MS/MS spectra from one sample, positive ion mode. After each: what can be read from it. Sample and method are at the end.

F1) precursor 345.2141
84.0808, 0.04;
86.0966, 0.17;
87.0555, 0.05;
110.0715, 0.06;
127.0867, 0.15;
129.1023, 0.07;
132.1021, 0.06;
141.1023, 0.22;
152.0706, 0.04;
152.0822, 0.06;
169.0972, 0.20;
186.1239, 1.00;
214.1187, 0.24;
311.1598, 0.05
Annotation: Ion C15H29N4O5+, likely [M+H]+ of C15H28N4O5; structure open. Observed at 1.9 min.
Assigned peaks: 84.0808: C5H10N+ | 86.0966: C5H12N+ | 87.0555: C3H7N2O+ | 110.0715: C5H8N3+ | 127.0867: C6H11N2O+ | 129.1023: C6H13N2O+ | 132.1021: C6H14NO2+ | 141.1023: C7H13N2O+ | 152.0706: C8H10NO2+ | 152.0822: C7H10N3O+ | 169.0972: C8H13N2O2+ | 186.1239: C8H16N3O2+ | 214.1187: C9H16N3O3+

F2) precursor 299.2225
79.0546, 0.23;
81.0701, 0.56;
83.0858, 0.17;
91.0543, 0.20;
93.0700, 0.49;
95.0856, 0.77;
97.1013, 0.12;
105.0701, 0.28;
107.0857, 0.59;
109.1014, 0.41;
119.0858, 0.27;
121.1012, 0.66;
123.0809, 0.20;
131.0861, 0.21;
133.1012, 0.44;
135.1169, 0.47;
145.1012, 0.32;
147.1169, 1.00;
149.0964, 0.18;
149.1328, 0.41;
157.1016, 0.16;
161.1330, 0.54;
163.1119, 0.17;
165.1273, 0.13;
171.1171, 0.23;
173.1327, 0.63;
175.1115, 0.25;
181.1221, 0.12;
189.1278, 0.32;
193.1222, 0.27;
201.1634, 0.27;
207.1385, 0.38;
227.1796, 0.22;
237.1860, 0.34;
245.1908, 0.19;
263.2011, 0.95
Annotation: Best ion formula, uncertain: C17H31O4+. Observed at 3.1 min.
Assigned peaks: 79.0546: C6H7+ | 81.0701: C6H9+ | 83.0858: C6H11+ | 91.0543: C7H7+ | 93.0700: C7H9+ | 95.0856: C7H11+ | 97.1013: C7H13+ | 105.0701: C8H9+ | 107.0857: C8H11+ | 109.1014: C8H13+ | 119.0858: C9H11+ | 121.1012: C9H13+ | 123.0809: C8H11O+ | 131.0861: C10H11+ | 133.1012: C10H13+ | 135.1169: C10H15+ | 145.1012: C11H13+ | 147.1169: C11H15+ | 149.0964: C10H13O+ | 149.1328: C11H17+ | 157.1016: C12H13+ | 161.1330: C12H17+ | 163.1119: C11H15O+ | 165.1273: C11H17O+ | 181.1221: C11H17O2+ | 201.1634: C15H21+ | 227.1796: C17H23+ | 237.1860: C15H25O2+ | 245.1908: C17H25O+ | 263.2011: C17H27O2+

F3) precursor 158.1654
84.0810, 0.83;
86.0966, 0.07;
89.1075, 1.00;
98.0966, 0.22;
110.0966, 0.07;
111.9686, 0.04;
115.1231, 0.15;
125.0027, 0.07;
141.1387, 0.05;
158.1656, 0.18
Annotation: Ion C8H20N3+, likely [M+H]+ of C8H19N3; structure open. Observed at 0.7 min.
Assigned peaks: 84.0810: C5H10N+ | 86.0966: C5H12N+ | 89.1075: C4H13N2+ | 98.0966: C6H12N+ | 115.1231: C6H15N2+ | 141.1387: C8H17N2+ | 158.1656: C8H20N3+ (precursor)

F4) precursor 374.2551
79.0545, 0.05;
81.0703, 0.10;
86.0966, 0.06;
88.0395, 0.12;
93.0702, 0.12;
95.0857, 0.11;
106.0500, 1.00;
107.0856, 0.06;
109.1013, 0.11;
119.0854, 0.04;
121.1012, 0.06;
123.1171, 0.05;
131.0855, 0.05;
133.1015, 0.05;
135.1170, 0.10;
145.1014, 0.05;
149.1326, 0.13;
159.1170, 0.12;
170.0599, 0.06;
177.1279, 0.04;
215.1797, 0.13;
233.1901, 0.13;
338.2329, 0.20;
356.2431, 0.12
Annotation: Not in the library, but it fragments like FA 15:1 amide of serine offset by +46.0055 = +CH2O2. Ion C19H36NO6+, neutral C19H35NO6. The formula is firmer than the structure. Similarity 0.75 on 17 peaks. Observed at 3.2 min.
Assigned peaks: 79.0545: C6H7+ | 81.0703: C6H9+ | 88.0395: C3H6NO2+ | 93.0702: C7H9+ | 95.0857: C7H11+ | 106.0500: C3H8NO3+ | 107.0856: C8H11+ | 109.1013: C8H13+ | 121.1012: C9H13+ | 123.1171: C9H15+ | 135.1170: C10H15+ | 149.1326: C11H17+ | 356.2431: C19H34NO5+

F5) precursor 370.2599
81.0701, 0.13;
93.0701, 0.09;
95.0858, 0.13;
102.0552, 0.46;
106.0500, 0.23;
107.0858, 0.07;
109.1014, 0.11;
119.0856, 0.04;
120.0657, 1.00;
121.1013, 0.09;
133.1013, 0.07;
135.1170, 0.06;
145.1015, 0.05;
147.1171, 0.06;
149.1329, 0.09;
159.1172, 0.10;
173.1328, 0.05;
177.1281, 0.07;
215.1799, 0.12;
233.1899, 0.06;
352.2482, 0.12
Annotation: Level 3: related to FA 14:1 amide of threonine, with +C2H2O (+42.0106 Da). Likely C20H35NO5, observed as [M+H]+. The scaffold is a hypothesis. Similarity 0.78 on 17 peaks. Observed at 3.3 min.
Assigned peaks: 81.0701: C6H9+ | 93.0701: C7H9+ | 95.0858: C7H11+ | 102.0552: C4H8NO2+ | 107.0858: C8H11+ | 109.1014: C8H13+ | 120.0657: C4H10NO3+ | 121.1013: C9H13+ | 135.1170: C10H15+ | 149.1329: C11H17+ | 177.1281: C12H17O+ | 233.1899: C16H25O+ | 352.2482: C20H34NO4+

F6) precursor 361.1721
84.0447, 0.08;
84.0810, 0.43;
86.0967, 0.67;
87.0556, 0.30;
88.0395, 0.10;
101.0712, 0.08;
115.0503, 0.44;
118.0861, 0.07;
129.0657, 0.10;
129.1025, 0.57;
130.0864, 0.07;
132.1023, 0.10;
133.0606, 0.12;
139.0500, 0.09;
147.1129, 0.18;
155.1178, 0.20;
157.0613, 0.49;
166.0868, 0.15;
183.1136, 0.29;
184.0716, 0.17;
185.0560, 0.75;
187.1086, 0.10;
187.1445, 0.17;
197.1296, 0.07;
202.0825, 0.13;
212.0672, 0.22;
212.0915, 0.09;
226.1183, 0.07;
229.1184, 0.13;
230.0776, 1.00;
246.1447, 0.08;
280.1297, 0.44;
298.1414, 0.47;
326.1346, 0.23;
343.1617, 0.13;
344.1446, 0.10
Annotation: Ion C14H25N4O7+, likely [M+H]+ of C14H24N4O7; structure open. Observed at 0.7 min.
Assigned peaks: 84.0447: C4H6NO+ | 84.0810: C5H10N+ | 86.0967: C5H12N+ | 87.0556: C3H7N2O+ | 88.0395: C3H6NO2+ | 101.0712: C4H9N2O+ | 115.0503: C4H7N2O2+ | 118.0861: C5H12NO2+ | 129.0657: C5H9N2O2+ | 129.1025: C6H13N2O+ | 130.0864: C6H12NO2+ | 132.1023: C6H14NO2+ | 133.0606: C4H9N2O3+ | 139.0500: C6H7N2O2+ | 147.1129: C6H15N2O2+ | 155.1178: C8H15N2O+ | 157.0613: C6H9N2O3+ | 166.0868: C9H12NO2+ | 183.1136: C9H15N2O2+ | 184.0716: C7H10N3O3+ | 185.0560: C7H9N2O4+ | 187.1086: C8H15N2O3+ | 187.1445: C9H19N2O2+ | 197.1296: C10H17N2O2+ | 202.0825: C7H12N3O4+ | 212.0672: C8H10N3O4+ | 212.0915: C10H14NO4+ | 226.1183: C10H16N3O3+ | 229.1184: C10H17N2O4+ | 230.0776: C8H12N3O5+ | 246.1447: C10H20N3O4+ | 280.1297: C13H18N3O4+ | 298.1414: C13H20N3O5+ | 326.1346: C14H20N3O6+ | 343.1617: C14H23N4O6+ | 344.1446: C14H22N3O7+

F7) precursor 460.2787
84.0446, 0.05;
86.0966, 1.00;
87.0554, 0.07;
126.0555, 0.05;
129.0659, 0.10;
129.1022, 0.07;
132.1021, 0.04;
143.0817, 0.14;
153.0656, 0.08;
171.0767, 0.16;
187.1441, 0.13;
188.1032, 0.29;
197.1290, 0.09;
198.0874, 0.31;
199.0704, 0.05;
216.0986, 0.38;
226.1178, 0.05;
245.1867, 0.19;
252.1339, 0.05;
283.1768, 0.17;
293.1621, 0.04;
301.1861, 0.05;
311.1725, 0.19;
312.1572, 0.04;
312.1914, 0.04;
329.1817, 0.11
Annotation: Ion C20H38N5O7+, likely [M+H]+ of C20H37N5O7; structure open. Observed at 2.4 min.
Assigned peaks: 84.0446: C4H6NO+ | 86.0966: C5H12N+ | 87.0554: C3H7N2O+ | 126.0555: C6H8NO2+ | 129.0659: C5H9N2O2+ | 129.1022: C6H13N2O+ | 132.1021: C6H14NO2+ | 143.0817: C6H11N2O2+ | 153.0656: C7H9N2O2+ | 171.0767: C7H11N2O3+ | 187.1441: C9H19N2O2+ | 188.1032: C7H14N3O3+ | 197.1290: C10H17N2O2+ | 198.0874: C8H12N3O3+ | 216.0986: C8H14N3O4+ | 245.1867: C12H25N2O3+ | 252.1339: C12H18N3O3+ | 301.1861: C13H25N4O4+ | 311.1725: C14H23N4O4+ | 312.1914: C15H26N3O4+ | 329.1817: C14H25N4O5+

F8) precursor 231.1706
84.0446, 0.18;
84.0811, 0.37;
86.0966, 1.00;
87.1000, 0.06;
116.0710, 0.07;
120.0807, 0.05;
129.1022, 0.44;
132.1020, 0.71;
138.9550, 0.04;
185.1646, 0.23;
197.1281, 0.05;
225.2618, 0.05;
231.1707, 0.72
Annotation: Ion C11H23N2O3+, likely [M+H]+ of C11H22N2O3; structure open. Class: Carboxylic acids and derivatives. Observed at 1.6 min.
Assigned peaks: 84.0446: C4H6NO+ | 84.0811: C5H10N+ | 86.0966: C5H12N+ | 116.0710: C5H10NO2+ | 120.0807: C8H10N+ | 129.1022: C6H13N2O+ | 132.1020: C6H14NO2+ | 185.1646: C10H21N2O+ | 197.1281: C10H17N2O2+ | 231.1707: C11H23N2O3+ (precursor)

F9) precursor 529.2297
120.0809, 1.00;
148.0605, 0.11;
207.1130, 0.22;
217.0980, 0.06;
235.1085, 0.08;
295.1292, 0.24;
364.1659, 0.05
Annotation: Ion C26H33N4O8+, likely [M+H]+ of C26H32N4O8; structure open. Observed at 2.6 min.
Assigned peaks: 120.0809: C8H10N+ | 148.0605: C5H10NO4+ | 207.1130: C11H15N2O2+ | 217.0980: C12H13N2O2+ | 235.1085: C12H15N2O3+ | 295.1292: C14H19N2O5+ | 364.1659: C21H22N3O3+
Chance of each structure for C26H32N4O8 [M+H]+: NC(Cc1ccccc1)C(=O)NC(CO)C(=O)NC(Cc1ccccc1)C(=O)NC(CCC(=O)O)C(=O)O (in silico) 0.13 | NC(CO)C(=O)NC(Cc1ccccc1)C(=O)NC(Cc1ccccc1)C(=O)NC(CCC(=O)O)C(=O)O (in silico) 0.05 | none of these 0.82

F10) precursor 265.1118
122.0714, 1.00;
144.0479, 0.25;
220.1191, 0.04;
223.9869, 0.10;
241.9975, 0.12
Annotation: Ion formula C12H17N4OS+; adduct and structure open. Observed at 0.6 min.
Assigned peaks: 122.0714: C6H8N3+ | 144.0479: C6H10NOS+

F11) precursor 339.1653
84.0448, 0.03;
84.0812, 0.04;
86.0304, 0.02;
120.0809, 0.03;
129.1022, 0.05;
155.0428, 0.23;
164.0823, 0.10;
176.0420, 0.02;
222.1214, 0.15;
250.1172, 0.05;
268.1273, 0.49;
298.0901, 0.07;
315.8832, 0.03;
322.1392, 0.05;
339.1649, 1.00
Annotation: Ion C13H24N4NaO5+, likely [M+Na]+ of C13H24N4O5; structure open. Observed at 0.7 min.
Assigned peaks: 84.0448: C4H6NO+ | 84.0812: C5H10N+ | 120.0809: C8H10N+ | 129.1022: C6H13N2O+ | 155.0428: C4H8N2NaO3+ | 164.0823: C8H10N3O+ | 222.1214: C9H17N3NaO2+ | 250.1172: C10H17N3NaO3+ | 268.1273: C10H19N3NaO4+ | 322.1392: C13H21N3NaO5+ | 339.1649: C13H24N4NaO5+ (precursor)
Chance of each structure for C13H24N4O5 [M+Na]+: Asn-Ile-Ala, CCC(C)C(NC(=O)C(N)CC(N)=O)C(=O)NC(C)C(=O)O 0.08 | Asn-Leu-Ala, CC(C)CC(NC(=O)C(N)CC(N)=O)C(=O)NC(C)C(=O)O 0.04 | none of these 0.88

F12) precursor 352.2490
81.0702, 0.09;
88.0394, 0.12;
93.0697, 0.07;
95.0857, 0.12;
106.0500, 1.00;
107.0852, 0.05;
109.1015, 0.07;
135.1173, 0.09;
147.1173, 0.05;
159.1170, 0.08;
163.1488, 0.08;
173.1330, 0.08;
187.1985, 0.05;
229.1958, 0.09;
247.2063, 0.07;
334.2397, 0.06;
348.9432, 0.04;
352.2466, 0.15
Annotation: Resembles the [M+H]+ spectrum of FA 18:2 amide of serine (m/z 368.2795); the precursor differs by -CH4. Ion C20H34NO4+, neutral C20H33NO4. The scaffold is a hypothesis. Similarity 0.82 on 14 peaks. Observed at 3.5 min.
Assigned peaks: 81.0702: C6H9+ | 88.0394: C3H6NO2+ | 93.0697: C7H9+ | 95.0857: C7H11+ | 106.0500: C3H8NO3+ | 107.0852: C8H11+ | 109.1015: C8H13+ | 135.1173: C10H15+ | 147.1173: C11H15+ | 159.1170: C12H15+ | 163.1488: C12H19+ | 229.1958: C17H25+ | 247.2063: C17H27O+ | 334.2397: C20H32NO3+ | 352.2466: C20H34NO4+ (precursor)

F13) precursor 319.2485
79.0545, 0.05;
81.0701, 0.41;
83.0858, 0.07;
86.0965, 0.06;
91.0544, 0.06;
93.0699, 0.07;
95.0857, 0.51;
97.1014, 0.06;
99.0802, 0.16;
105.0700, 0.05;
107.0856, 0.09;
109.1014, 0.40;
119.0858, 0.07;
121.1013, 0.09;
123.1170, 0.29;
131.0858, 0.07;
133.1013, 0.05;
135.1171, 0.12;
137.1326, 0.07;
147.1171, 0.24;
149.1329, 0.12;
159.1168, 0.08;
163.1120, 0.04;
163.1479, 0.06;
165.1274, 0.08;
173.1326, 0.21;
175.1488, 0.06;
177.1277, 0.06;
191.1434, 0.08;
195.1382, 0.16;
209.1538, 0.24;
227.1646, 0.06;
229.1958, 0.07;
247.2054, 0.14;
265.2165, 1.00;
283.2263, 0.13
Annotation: Ion C17H35O5+, likely [M+H]+ of C17H34O5; structure open. Class: Fatty Acyls. Observed at 3.3 min.
Assigned peaks: 79.0545: C6H7+ | 81.0701: C6H9+ | 83.0858: C6H11+ | 91.0544: C7H7+ | 93.0699: C7H9+ | 95.0857: C7H11+ | 97.1014: C7H13+ | 99.0802: C6H11O+ | 105.0700: C8H9+ | 107.0856: C8H11+ | 109.1014: C8H13+ | 119.0858: C9H11+ | 121.1013: C9H13+ | 123.1170: C9H15+ | 131.0858: C10H11+ | 133.1013: C10H13+ | 135.1171: C10H15+ | 137.1326: C10H17+ | 147.1171: C11H15+ | 149.1329: C11H17+ | 159.1168: C12H15+ | 163.1120: C11H15O+ | 163.1479: C12H19+ | 165.1274: C11H17O+ | 173.1326: C13H17+ | 175.1488: C13H19+ | 229.1958: C17H25+ | 247.2054: C17H27O+ | 265.2165: C17H29O2+ | 283.2263: C17H31O3+

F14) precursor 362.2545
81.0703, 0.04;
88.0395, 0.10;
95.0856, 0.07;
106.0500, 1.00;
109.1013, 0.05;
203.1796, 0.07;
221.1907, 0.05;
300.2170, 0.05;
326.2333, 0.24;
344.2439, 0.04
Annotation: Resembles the [M+H]+ spectrum of FA 15:1 amide of serine (m/z 328.2482); the precursor differs by +H2O2. Formula C18H35NO6, [M+H]+. The link is tentative. Observed at 3.2 min.
Assigned peaks: 81.0703: C6H9+ | 88.0395: C3H6NO2+ | 95.0856: C7H11+ | 106.0500: C3H8NO3+ | 109.1013: C8H13+ | 344.2439: C18H34NO5+

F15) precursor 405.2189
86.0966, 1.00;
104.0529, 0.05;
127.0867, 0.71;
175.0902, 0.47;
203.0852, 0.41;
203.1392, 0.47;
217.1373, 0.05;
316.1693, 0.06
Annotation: Ion C17H33N4O5S+, likely [M+H]+ of C17H32N4O5S; structure open. Observed at 2.0 min.
Assigned peaks: 86.0966: C5H12N+ | 104.0529: C4H10NS+ | 127.0867: C6H11N2O+ | 175.0902: C7H15N2OS+ | 203.1392: C9H19N2O3+ | 217.1373: C10H21N2OS+ | 316.1693: C14H26N3O3S+

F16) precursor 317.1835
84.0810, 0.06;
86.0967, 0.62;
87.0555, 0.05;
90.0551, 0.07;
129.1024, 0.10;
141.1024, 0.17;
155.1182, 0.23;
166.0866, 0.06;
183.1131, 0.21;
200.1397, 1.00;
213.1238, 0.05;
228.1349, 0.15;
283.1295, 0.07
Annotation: Ion C13H25N4O5+, likely [M+H]+ of C13H24N4O5; structure open. Observed at 0.6 min.
Assigned peaks: 84.0810: C5H10N+ | 86.0967: C5H12N+ | 87.0555: C3H7N2O+ | 90.0551: C3H8NO2+ | 129.1024: C6H13N2O+ | 141.1024: C7H13N2O+ | 155.1182: C8H15N2O+ | 166.0866: C9H12NO2+ | 183.1131: C9H15N2O2+ | 200.1397: C9H18N3O2+ | 213.1238: C10H17N2O3+ | 228.1349: C10H18N3O3+
Chance of each structure for C13H24N4O5 [M+H]+: Asn-Ile-Ala, CCC(C)C(NC(=O)C(N)CC(N)=O)C(=O)NC(C)C(=O)O 0.41 | Asn-Leu-Ala, CC(C)CC(NC(=O)C(N)CC(N)=O)C(=O)NC(C)C(=O)O 0.07 | none of these 0.52

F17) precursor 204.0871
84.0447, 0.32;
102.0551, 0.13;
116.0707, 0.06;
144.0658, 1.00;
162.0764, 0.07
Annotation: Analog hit: N-acetyl-dl-glutamic acid | CC(=O)NC(CCC(=O)O)C(=O)O | [M+H]+ | delta +14.0157 | +CH2. Likely C8H13NO5, observed as [M+H]+. Reads as one more CH2 (methylated form or homolog). The formula is firmer than the structure. Observed at 0.6 min.
Assigned peaks: 84.0447: C4H6NO+ | 102.0551: C4H8NO2+ | 116.0707: C5H10NO2+ | 144.0658: C6H10NO3+ | 162.0764: C6H12NO4+

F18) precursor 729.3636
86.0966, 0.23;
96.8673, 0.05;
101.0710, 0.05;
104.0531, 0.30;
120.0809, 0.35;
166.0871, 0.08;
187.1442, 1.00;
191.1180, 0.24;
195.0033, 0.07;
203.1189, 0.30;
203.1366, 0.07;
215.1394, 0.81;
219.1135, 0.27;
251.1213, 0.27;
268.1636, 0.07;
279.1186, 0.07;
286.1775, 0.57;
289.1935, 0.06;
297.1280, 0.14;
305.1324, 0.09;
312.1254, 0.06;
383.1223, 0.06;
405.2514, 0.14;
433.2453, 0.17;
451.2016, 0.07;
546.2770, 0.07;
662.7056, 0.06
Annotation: Ion C36H53N6O8S+, likely [M+H]+ of C36H52N6O8S; structure open. Class: Carboxylic acids and derivatives. Observed at 3.6 min.
Assigned peaks: 86.0966: C5H12N+ | 101.0710: C4H9N2O+ | 104.0531: C4H10NS+ | 120.0809: C8H10N+ | 166.0871: C9H12NO2+ | 187.1442: C9H19N2O2+ | 191.1180: C11H15N2O+ | 203.1189: C12H15N2O+ | 215.1394: C10H19N2O3+ | 219.1135: C12H15N2O2+ | 251.1213: C13H19N2OS+ | 286.1775: C13H24N3O4+ | 405.2514: C21H33N4O4+ | 451.2016: C21H31N4O5S+

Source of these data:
Organism or sample type: Bacillus subtilis
Mass spectrometer: Q Exactive
Dataset: Bacillus-Fungus interaction IV
